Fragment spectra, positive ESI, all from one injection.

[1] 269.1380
127.076=0.17 [C7H11O2+] 139.075=0.15 [C8H11O2+] 163.112=0.15 [C11H15O+]
167.070=0.47 [C9H11O3+] 191.107=0.24 [C12H15O2+] 205.122=0.35 [C13H17O2+]
223.133=0.45 [C13H19O3+] 233.117=0.22 [C14H17O3+] 251.128=1.00 [C14H19O4+]
269.138=0.90 [C14H21O5+ precursor]
Assignment: Likely formula C14H20O5 ([M+H]+, ion C14H21O5+). Confidence 0.88. RT 6.1 min.

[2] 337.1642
213.128=0.36 [C15H17O+] 217.122=0.36 [C14H17O2+] 231.138=0.40 [C15H19O2+]
259.133=0.40 [C16H19O3+] 273.149=0.60 [C17H21O3+] 277.144=0.35 [C16H21O4+]
291.159=0.47 [C17H23O4+] 301.143=0.47 [C18H21O4+] 319.154=0.91 [C18H23O5+]
337.164=1.00 [C18H25O6+ precursor]
Assignment: Composition C18H25O6+; not identified further. Confidence 1.00. RT 6.3 min.

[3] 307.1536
190.000=0.42 201.127=0.32 [C14H17O+] 217.011=0.44
229.122=0.36 [C15H17O2+] 243.138=0.35 [C16H19O2+] 247.131=0.29
261.149=0.45 [C16H21O3+] 271.133=0.28 [C17H19O3+] 289.144=0.62 [C17H21O4+]
307.154=1.00 [C17H23O5+ precursor]
Assignment: Composition C17H23O5+; not identified further. Confidence 1.00. RT 6.1 min.

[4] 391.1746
107.086=0.18 [C8H11+] 109.065=0.17 [C7H9O+] 149.023=0.33 [C8H5O3+]
327.160=0.23 [C20H23O4+] 345.170=0.21 [C20H25O5+] 355.154=0.23 [C21H23O5+]
355.191=0.17 373.165=0.46 [C21H25O6+] 373.204=0.19
391.175=1.00 [C21H27O7+ precursor]
Assignment: Composition C21H27O7+; not identified further. Confidence 1.00. RT 6.2 min.

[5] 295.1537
105.003=0.50 175.112=0.40 [C12H15O+] 189.127=0.49 [C13H17O+]
217.122=0.60 [C14H17O2+] 231.138=0.61 [C15H19O2+] 235.133=0.44 [C14H19O3+]
249.148=0.52 [C15H21O3+] 259.133=0.47 [C16H19O3+] 277.143=1.00 [C16H21O4+]
295.154=0.91 [C16H23O5+ precursor]
Assignment: Likely formula C16H22O5 ([M+H]+, ion C16H23O5+). Confidence 0.86. RT 6.3 min.

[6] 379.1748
187.112=0.26 [C13H15O+] 255.139=0.28 [C17H19O2+] 297.149=0.30 [C19H21O3+]
301.144=0.32 [C18H21O4+] 315.160=0.46 [C19H23O4+] 333.170=0.39 [C19H25O5+]
343.154=0.39 [C20H23O5+] 361.165=0.70 [C20H25O6+] 362.166=0.25
379.175=1.00 [C20H27O7+ precursor]
Assignment: Composition C20H27O7+; not identified further. Confidence 1.00. RT 6.3 min.

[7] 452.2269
353.175=0.43 [C22H25O4+] 371.148=0.43 [C21H23O6+] 371.186=0.58 [C22H27O5+]
389.158=0.58 389.197=0.48 [C22H29O6+] 399.183=0.64
417.151=0.71 417.191=1.00 [C23H29O7+] 435.152=0.71
435.205=0.55
Assignment: Likely formula C23H30O8 ([M+NH4]+, ion C23H34NO8+). Confidence 0.95. RT 6.3 min.

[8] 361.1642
107.086=0.17 [C8H11+] 255.138=0.18 [C17H19O2+] 269.153=0.19 [C18H21O2+]
283.133=0.17 [C18H19O3+] 297.149=0.25 [C19H21O3+] 315.159=0.28 [C19H23O4+]
325.143=0.16 [C20H21O4+] 343.154=0.46 [C20H23O5+] 343.191=0.19
361.164=1.00 [C20H25O6+ precursor]
Assignment: Composition C20H25O6+; not identified further. Confidence 1.00. RT 6.4 min.

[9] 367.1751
109.065=0.21 [C7H9O+] 117.091=1.00 [C6H13O2+] 123.081=0.22
175.133=0.23 [C9H19O3+] 285.149=0.23 [C18H21O3+] 289.144=0.22 [C17H21O4+]
303.159=0.26 [C18H23O4+] 332.156=0.22 349.165=0.31 [C19H25O6+]
367.172=0.34 [C19H27O7+ precursor]
Assignment: Composition C19H27O7+; not identified further. Confidence 1.00. RT 6.2 min.

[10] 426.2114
215.128=0.30 [C11H19O4+] 331.154=0.30 [C19H23O5+] 345.170=0.56 [C20H25O5+]
363.181=0.46 [C20H27O6+] 373.165=0.61 [C21H25O6+] 377.161=0.33
391.137=0.33 391.176=1.00 [C21H27O7+] 409.146=0.28
409.186=0.54 [C21H29O8+]
Assignment: Likely formula C21H28O8 ([M+NH4]+, ion C21H32NO8+). Confidence 0.93. RT 6.3 min.

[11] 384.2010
117.091=1.00 [C6H13O2+] 175.133=0.35 [C9H19O3+] 233.175=0.12 [C12H25O4+]
285.149=0.12 [C18H21O3+] 303.159=0.21 [C18H23O4+] 321.170=0.22 [C18H25O5+]
331.154=0.21 [C19H23O5+] 349.165=0.43 [C19H25O6+] 367.175=0.23 [C19H27O7+]
367.269=0.26
Assignment: Likely formula C19H26O7 ([M+NH4]+, ion C19H30NO7+). Confidence 0.97. RT 6.3 min.

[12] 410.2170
311.164=0.27 [C20H23O3+] 329.138=0.35 [C19H21O5+] 329.175=0.48 [C20H25O4+]
347.149=0.48 [C19H23O6+] 347.186=0.34 [C20H27O5+] 357.170=0.50 [C21H25O5+]
375.142=0.62 375.181=1.00 [C21H27O6+] 393.153=0.60
393.192=0.47 [C21H29O7+]
Assignment: Likely formula C21H28O7 ([M+NH4]+, ion C21H32NO7+). Confidence 0.97. RT 6.4 min.

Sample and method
Source given for the study: environmental samples
Mass spectrometer: Q Exactive
Preparation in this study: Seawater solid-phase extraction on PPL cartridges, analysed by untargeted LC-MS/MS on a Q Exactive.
Extract: PPL solid-phase extraction
Material: coastal sea water DOM
Study: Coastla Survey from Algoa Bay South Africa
